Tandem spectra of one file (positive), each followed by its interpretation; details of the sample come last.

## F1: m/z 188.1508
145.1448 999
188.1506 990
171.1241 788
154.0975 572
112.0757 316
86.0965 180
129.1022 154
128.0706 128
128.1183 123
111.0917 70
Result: Likely formula C7H17N5O ([M+H]+, ion C7H18N5O+). Class: Organic carbonic acids and derivatives. Observed at 23 s.
Peak assignments: 86.0965: C5H12N+; 111.0917: C6H11N2+ (CH7N3O lost); 128.1183: C6H14N3+ (CH4N2O lost); 129.1022: C6H13N2O+ (CH5N3 lost); 145.1448: C6H17N4+ (HNCO lost); 171.1241: C7H15N4O+ (NH3 lost); 188.1506: C7H18N5O+ precursor
Structure candidates for C7H17N5O [M+H]+, most likely first: NC(=O)NCCCCCN=C(N)N (in silico), p=0.17; other, p=0.83

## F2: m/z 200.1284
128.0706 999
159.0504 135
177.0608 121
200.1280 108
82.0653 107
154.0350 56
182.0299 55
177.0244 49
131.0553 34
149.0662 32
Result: Likely formula C10H17NO3 ([M+H]+, ion C10H18NO3+). Class: Carboxylic acids and derivatives. Observed at 26 s.
Peak assignments: 82.0653: C5H8N+; 128.0706: C6H10NO2+ (C4H8O lost); 200.1280: C10H18NO3+ precursor
Structure candidates for C10H17NO3 [M+H]+, most likely first: CCC(=O)CC1CCCC(C(=O)O)N1 (in silico), p=0.17; other, p=0.83

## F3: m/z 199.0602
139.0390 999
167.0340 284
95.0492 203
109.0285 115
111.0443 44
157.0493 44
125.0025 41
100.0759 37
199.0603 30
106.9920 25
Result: Likely formula C9H10O5 ([M+H]+, ion C9H11O5+). Observed at 33 s.
Peak assignments: 95.0492: C6H7O+; 109.0285: C6H5O2+ (C3H6O3 lost); 111.0443: C6H7O2+ (C3H4O3 lost); 139.0390: C7H7O3+ (C2H4O2 lost); 157.0493: C7H9O4+ (C2H2O lost); 167.0340: C8H7O4+ (CH4O lost); 199.0603: C9H11O5+ precursor

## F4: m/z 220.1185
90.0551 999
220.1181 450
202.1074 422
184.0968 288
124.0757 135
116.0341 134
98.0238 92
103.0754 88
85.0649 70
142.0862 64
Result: [M+H]+ of pantothenic acid (C9H17NO5); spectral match. CC(C)(CO)C(O)C(=O)NCCC(=O)O. (Organic oxygen compounds > Organooxygen compounds). Observed at 35 s.
Peak assignments: 85.0649: C5H9O+; 90.0551: C3H8NO2+; 98.0238: C4H4NO2+; 103.0754: C5H11O2+; 116.0341: C4H6NO3+; 124.0757: C7H10NO+ (C2H8O4 lost); 142.0862: C7H12NO2+ (C2H6O3 lost); 184.0968: C9H14NO3+ (2 H2O lost); 202.1074: C9H16NO4+ (H2O lost); 220.1181: C9H18NO5+ precursor

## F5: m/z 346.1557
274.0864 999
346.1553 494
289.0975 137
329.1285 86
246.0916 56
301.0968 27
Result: Likely formula C21H19N3O2 ([M+H]+, ion C21H20N3O2+). Observed at 143 s.
Peak assignments: 246.0916: C17H12NO+; 274.0864: C18H12NO2+ (C3H8N2 lost); 289.0975: C18H13N2O2+ (C3H7N lost); 329.1285: C21H17N2O2+ (NH3 lost); 346.1553: C21H20N3O2+ precursor

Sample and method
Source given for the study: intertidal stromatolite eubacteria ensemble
MS platform: Q Exactive
Preparation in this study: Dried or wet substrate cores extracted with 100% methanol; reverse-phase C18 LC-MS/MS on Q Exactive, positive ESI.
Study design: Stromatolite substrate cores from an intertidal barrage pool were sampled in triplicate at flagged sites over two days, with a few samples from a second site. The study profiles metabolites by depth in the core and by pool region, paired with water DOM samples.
This injection: material: stromatolite substrate core; extract: methanol (100%); time: day 2; core depth: top; method: C18 reverse phase, positive ESI, Q Exactive; setting: Lower of pool
Study: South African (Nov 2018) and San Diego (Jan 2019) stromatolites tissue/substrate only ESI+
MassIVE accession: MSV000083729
